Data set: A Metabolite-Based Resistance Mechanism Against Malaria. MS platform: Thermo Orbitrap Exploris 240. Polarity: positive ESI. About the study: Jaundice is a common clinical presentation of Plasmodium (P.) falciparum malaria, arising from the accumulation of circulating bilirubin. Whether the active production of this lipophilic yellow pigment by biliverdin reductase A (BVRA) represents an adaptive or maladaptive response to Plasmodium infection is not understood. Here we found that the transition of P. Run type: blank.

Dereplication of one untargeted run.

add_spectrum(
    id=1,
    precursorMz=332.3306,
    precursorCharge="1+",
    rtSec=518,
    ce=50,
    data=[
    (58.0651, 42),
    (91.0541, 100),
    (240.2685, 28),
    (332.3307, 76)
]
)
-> Ion formula C23H42N+; adduct and structure open. Class: Benzene and substituted derivatives.

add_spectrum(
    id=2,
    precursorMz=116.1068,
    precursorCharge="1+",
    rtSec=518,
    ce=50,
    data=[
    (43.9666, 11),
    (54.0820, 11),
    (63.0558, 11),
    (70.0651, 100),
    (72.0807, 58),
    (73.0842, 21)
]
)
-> Ion formula C6H14NO+; adduct and structure open.

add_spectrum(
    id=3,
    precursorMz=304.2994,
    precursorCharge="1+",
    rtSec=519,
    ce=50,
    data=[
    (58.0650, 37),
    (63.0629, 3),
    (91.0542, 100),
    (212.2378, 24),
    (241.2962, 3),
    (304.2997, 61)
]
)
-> [M]+ of C21H38N: Benzododecinium, CCCCCCCCCCCC[N+](C)(C)Cc1ccccc1, or an isomer much like it.
Structure candidates for C21H38N [M]+, most likely first: 0.97 Benzododecinium, CCCCCCCCCCCC[N+](C)(C)Cc1ccccc1 | 0.03 none of these

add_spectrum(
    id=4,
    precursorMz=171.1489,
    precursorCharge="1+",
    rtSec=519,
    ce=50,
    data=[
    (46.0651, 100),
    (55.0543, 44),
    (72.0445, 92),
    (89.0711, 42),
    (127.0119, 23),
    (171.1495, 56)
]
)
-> Likely formula C9H18N2O ([M+H]+, ion C9H19N2O+).
Structure candidates for C9H18N2O [M+H]+, most likely first: 0.31 3-Cyclohexyl-1,1-dimethylurea, CN(C)C(=O)NC1CCCCC1 | 0.69 none of these

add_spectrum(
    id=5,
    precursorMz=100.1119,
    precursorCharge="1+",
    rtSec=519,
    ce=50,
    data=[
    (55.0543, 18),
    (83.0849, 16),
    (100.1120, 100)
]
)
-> Ion formula C6H14N+; adduct and structure open.

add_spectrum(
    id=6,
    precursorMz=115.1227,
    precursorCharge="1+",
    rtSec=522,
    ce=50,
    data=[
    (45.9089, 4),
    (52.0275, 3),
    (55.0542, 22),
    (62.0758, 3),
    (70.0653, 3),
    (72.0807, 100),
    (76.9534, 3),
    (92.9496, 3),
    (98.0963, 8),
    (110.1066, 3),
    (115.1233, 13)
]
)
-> Likely formula C6H14N2 ([M+H]+, ion C6H15N2+).
Structure candidates for C6H14N2 [M+H]+, most likely first: 0.05 2,4,5-trimethylimidazolidine, CC1NC(C)C(C)N1 | 0.04 2-methyl-1,3-diazepane, CC1NCCCCN1 | 0.04 N'-ethenylbutane-1,4-diamine, C=CNCCCCN | 0.03 2-(aziridin-1-yl)-2-methylpropan-1-amine, CC(C)(CN)N1CC1 | 0.84 none of these

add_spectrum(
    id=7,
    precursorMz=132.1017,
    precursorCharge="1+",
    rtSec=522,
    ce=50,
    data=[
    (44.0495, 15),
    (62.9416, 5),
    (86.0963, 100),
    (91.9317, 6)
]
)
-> Likely formula C6H13NO2 ([M+H]+, ion C6H14NO2+). Class: Carboxylic acids and derivatives.
Structure candidates for C6H13NO2 [M+H]+, most likely first: 0.26 Leucine, CC(C)CC(N)C(=O)O | 0.74 none of these

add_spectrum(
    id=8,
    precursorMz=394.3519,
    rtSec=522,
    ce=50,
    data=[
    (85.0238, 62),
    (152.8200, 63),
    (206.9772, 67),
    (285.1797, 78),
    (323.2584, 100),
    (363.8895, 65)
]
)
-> Unassigned.

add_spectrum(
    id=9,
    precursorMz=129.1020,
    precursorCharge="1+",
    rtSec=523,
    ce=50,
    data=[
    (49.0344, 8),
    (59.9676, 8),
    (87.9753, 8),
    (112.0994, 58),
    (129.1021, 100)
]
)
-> Ion formula C6H13N2O+; adduct and structure open.

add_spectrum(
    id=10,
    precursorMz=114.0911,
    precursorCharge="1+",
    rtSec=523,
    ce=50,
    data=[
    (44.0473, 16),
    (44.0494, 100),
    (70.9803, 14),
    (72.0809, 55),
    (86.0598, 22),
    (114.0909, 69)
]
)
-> Ion formula C6H12NO+; adduct and structure open.

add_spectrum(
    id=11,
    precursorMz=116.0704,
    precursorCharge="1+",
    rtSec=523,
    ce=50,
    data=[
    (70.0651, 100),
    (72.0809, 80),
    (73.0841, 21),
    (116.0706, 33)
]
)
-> Best structure, with high confidence: Proline, O=C(O)C1CCCN1 (C5H9NO2, [M+H]+).
Structure candidates for C5H9NO2 [M+H]+, most likely first: 0.93 Proline, O=C(O)C1CCCN1 | 0.07 none of these

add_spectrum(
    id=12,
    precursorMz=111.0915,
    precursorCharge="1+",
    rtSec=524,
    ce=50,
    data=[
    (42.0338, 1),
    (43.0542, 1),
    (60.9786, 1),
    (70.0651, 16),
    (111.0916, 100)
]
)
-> Ion formula C6H11N2+; adduct and structure open.

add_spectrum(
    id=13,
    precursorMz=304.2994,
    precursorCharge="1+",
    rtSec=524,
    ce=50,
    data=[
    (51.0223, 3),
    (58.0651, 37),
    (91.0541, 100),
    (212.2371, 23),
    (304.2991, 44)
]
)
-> [M]+ of C21H38N: Benzododecinium, CCCCCCCCCCCC[N+](C)(C)Cc1ccccc1, or an isomer much like it.
Structure candidates for C21H38N [M]+, most likely first: 0.97 Benzododecinium, CCCCCCCCCCCC[N+](C)(C)Cc1ccccc1 | 0.03 none of these

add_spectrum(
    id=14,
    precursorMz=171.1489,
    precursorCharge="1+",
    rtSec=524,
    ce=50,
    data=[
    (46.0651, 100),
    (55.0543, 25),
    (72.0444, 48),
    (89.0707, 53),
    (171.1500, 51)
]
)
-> Likely formula C9H18N2O ([M+H]+, ion C9H19N2O+).
Structure candidates for C9H18N2O [M+H]+, most likely first: 0.31 3-Cyclohexyl-1,1-dimethylurea, CN(C)C(=O)NC1CCCCC1 | 0.69 none of these

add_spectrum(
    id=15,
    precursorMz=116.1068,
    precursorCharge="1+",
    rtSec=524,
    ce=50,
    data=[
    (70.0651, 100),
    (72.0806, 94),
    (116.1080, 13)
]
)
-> Ion formula C6H14NO+; adduct and structure open.

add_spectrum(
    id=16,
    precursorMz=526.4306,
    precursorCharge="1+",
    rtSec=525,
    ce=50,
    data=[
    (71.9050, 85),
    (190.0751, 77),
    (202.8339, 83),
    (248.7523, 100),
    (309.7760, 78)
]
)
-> Unassigned.

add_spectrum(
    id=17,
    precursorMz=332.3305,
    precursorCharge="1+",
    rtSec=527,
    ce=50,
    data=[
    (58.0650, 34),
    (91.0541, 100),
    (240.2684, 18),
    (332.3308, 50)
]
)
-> Ion formula C23H42N+; adduct and structure open.

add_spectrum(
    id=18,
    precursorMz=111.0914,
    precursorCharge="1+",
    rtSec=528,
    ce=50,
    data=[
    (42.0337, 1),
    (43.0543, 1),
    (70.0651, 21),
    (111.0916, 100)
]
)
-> Ion formula C6H11N2+; adduct and structure open.

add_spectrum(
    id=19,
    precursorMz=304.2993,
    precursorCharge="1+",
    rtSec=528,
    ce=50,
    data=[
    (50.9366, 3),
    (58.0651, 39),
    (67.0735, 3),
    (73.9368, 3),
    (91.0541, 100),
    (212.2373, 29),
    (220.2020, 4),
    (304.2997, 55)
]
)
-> Ion formula C21H38N+; adduct and structure open.

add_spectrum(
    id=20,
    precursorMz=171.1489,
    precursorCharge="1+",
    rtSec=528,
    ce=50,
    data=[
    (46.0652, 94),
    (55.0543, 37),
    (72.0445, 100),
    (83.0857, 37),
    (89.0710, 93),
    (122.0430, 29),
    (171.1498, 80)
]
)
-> Best structure, with high confidence: 3-Cyclohexyl-1,1-dimethylurea, CN(C)C(=O)NC1CCCCC1 (C9H18N2O, [M+H]+). Class: Organic carbonic acids and derivatives.
Structure candidates for C9H18N2O [M+H]+, most likely first: 0.92 3-Cyclohexyl-1,1-dimethylurea, CN(C)C(=O)NC1CCCCC1 | 0.08 none of these

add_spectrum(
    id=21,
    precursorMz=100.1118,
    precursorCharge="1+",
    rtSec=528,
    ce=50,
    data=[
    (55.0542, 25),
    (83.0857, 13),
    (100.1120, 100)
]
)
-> Ion formula C6H14N+; adduct and structure open.

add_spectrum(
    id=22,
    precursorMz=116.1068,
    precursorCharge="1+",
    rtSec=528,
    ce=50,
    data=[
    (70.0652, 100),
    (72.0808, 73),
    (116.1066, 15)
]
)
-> Ion formula C6H14NO+; adduct and structure open.

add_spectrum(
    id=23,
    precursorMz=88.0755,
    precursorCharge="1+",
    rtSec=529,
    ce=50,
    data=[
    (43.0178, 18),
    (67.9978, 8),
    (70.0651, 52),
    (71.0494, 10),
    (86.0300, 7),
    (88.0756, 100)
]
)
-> Ion formula C4H10NO+; adduct and structure open.

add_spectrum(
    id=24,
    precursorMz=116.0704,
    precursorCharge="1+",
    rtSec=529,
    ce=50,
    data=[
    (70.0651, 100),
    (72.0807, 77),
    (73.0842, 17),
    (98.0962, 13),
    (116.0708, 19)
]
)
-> Best structure, with high confidence: Proline, O=C(O)C1CCCN1 (C5H9NO2, [M+H]+).
Structure candidates for C5H9NO2 [M+H]+, most likely first: 0.93 Proline, O=C(O)C1CCCN1 | 0.07 none of these

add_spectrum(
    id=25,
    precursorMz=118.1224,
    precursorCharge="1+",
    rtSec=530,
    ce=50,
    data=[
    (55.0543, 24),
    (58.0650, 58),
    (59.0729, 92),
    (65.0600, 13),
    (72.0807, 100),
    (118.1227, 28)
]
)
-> Ion formula C6H16NO+; adduct and structure open.
Structure candidates for C6H16NO [M]+, most likely first: 0.10 2-methylcholine, CC(O)C[N+](C)(C)C | 0.90 none of these

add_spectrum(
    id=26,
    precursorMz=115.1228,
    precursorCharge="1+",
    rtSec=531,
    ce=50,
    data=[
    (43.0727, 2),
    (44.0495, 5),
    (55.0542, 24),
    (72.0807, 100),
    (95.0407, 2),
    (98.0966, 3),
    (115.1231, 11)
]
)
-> Likely formula C6H14N2 ([M+H]+, ion C6H15N2+).
Structure candidates for C6H14N2 [M+H]+, most likely first: 0.05 2,4,5-trimethylimidazolidine, CC1NC(C)C(C)N1 | 0.04 2-methyl-1,3-diazepane, CC1NCCCCN1 | 0.04 N'-ethenylbutane-1,4-diamine, C=CNCCCCN | 0.03 2-(aziridin-1-yl)-2-methylpropan-1-amine, CC(C)(CN)N1CC1 | 0.84 none of these

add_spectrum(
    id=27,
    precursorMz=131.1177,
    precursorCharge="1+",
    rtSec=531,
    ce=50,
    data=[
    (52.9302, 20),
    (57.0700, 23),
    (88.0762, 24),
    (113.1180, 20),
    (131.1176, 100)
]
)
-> Ion formula C6H15N2O+; adduct and structure open.

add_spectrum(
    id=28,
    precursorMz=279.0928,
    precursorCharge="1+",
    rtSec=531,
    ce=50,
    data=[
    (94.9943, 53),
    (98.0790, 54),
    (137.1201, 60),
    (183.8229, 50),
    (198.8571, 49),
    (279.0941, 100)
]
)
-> No confident match or formula.

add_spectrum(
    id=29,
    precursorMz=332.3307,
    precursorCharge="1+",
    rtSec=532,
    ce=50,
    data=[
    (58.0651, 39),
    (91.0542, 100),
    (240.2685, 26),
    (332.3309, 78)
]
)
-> Ion formula C23H42N+; adduct and structure open. Class: Benzene and substituted derivatives.
